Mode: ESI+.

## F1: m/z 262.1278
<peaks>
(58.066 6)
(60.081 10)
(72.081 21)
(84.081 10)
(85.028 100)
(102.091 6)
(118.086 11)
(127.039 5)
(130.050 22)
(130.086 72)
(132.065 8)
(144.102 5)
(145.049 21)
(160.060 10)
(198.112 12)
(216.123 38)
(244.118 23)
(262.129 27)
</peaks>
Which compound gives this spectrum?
Lipid: CAR 4:1;O2 (C11H19NO6, [M+H]+). Retention time: 0.4 min.
Assigned peaks: 262.129 C11H20NO6+ precursor; 244.118 C11H18NO5+; 216.123 C10H18NO4+; 198.112 C10H16NO3+; 160.060 C6H10NO4+; 145.049 C6H9O4+; 144.102 C7H14NO2+; 132.065 C5H10NO3+; 130.086 C6H12NO2+; 130.050 C5H8NO3+; 127.039 C6H7O3+; 118.086 C5H12NO2+; 102.091 C5H12NO+; 85.028 C4H5O2+; 84.081 C5H10N+; 72.081 C4H10N+; 60.081 C3H10N+; 58.066 C3H8N+

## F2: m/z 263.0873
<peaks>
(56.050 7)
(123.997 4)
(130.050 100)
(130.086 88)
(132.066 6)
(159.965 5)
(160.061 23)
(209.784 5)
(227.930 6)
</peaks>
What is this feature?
C9H15N2O7+; most likely C9H14N2O7 as [M+H]+. No structure assigned. Likely class: Carboxylic acids and derivatives. Confidence 0.91. Retention time: 0.8 min.
Assigned peaks: 160.061 C6H10NO4+; 132.066 C5H10NO3+; 130.086 C6H12NO2+; 130.050 C5H8NO3+; 56.050 C3H6N+

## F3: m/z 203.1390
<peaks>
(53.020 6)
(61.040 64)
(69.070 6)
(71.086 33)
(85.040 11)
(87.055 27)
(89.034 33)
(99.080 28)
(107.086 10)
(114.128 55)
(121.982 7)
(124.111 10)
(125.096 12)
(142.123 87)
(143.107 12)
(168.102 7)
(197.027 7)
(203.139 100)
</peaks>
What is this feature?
Composition C9H19N2O3+; not identified further. Confidence 1.00. Retention time: 2.3 min.
Assigned peaks: 203.139 C9H19N2O3+ precursor; 168.102 C9H14NO2+; 143.107 C8H15O2+; 142.123 C8H16NO+; 125.096 C8H13O+; 124.111 C8H14N+; 114.128 C7H16N+; 107.086 C8H11+; 99.080 C6H11O+; 89.034 C2H5N2O2+; 87.055 C3H7N2O+; 85.040 C3H5N2O+; 71.086 C5H11+; 69.070 C5H9+

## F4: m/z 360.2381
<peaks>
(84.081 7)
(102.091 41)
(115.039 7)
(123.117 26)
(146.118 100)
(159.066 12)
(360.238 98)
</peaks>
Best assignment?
Composition C18H34NO6+; not identified further. Confidence 0.99. Retention time: 2.5 min.
Assigned peaks: 360.238 C18H34NO6+ precursor; 159.066 C7H11O4+; 146.118 C7H16NO2+; 123.117 C9H15+; 115.039 C5H7O3+; 102.091 C5H12NO+; 84.081 C5H10N+

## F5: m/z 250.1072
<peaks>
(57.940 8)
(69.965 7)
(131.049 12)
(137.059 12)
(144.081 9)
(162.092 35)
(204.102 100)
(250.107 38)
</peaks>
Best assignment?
Composition C13H16NO4+; not identified further. Likely class: Carboxylic acids and derivatives. Confidence 1.00. Retention time: 3.4 min.
Assigned peaks: 250.107 C13H16NO4+ precursor; 204.102 C12H14NO2+; 162.092 C10H12NO+; 144.081 C10H10N+; 137.059 C8H9O2+; 131.049 C9H7O+

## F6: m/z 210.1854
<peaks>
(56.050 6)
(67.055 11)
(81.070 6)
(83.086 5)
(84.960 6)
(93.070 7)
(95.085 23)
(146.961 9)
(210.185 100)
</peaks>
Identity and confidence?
Composition C13H24NO+; not identified further. Confidence 1.00. Retention time: 3.7 min.
Assigned peaks: 210.185 C13H24NO+ precursor; 95.085 C7H11+; 93.070 C7H9+; 83.086 C6H11+; 81.070 C6H9+; 67.055 C5H7+; 56.050 C3H6N+
Ranked candidates for C13H23NO [M+H]+: N-prop-2-ynyldecanamide, C#CCNC(=O)CCCCCCCCC, p=0.13; none of these, p=0.87

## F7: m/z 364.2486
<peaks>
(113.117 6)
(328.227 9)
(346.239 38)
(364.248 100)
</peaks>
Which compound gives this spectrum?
Composition C21H34NO4+; not identified further. Confidence 0.97. Retention time: 3.9 min.
Assigned peaks: 364.248 C21H34NO4+ precursor; 346.239 C21H32NO3+; 328.227 C21H30NO2+
Ranked candidates for C21H33NO4 [M+H]+: Cardiopetalidine, CCN1CC2(C)CCC(O)C34C5CC6CCC(O)(C5C6O)C(O)(CC23)C14, p=0.22; CCN1CC2(C)CCC(O)C34C5CC6C(O)CC(O)(C(CC23)C14)C5C6O, p=0.07; none of these, p=0.71

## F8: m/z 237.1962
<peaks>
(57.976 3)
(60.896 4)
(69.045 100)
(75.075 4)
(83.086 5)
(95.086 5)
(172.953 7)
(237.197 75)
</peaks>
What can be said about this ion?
C14H25N2O+; most likely C14H24N2O as [M+H]+. No structure assigned. Confidence 0.96. Retention time: 4.0 min.
Assigned peaks: 237.197 C14H25N2O+ precursor; 95.086 C7H11+; 83.086 C6H11+; 69.045 C3H5N2+

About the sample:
Organism or sample type: Rattus norvegicus
Mass spectrometer: Q Exactive
Preparation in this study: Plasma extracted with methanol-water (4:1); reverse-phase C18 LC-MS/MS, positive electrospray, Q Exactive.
Time: day 60
Extract: methanol-water (4:1)
Treatment: control diet
Strain: Sprague-Dawley
Material: blood plasma
Method: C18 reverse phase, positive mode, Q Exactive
Latitude and longitude as deposited: 40.10 N, 102.50 W
Light cycle: circadian disruption
Dataset: ONR Primary - Rat - plasma
Accession: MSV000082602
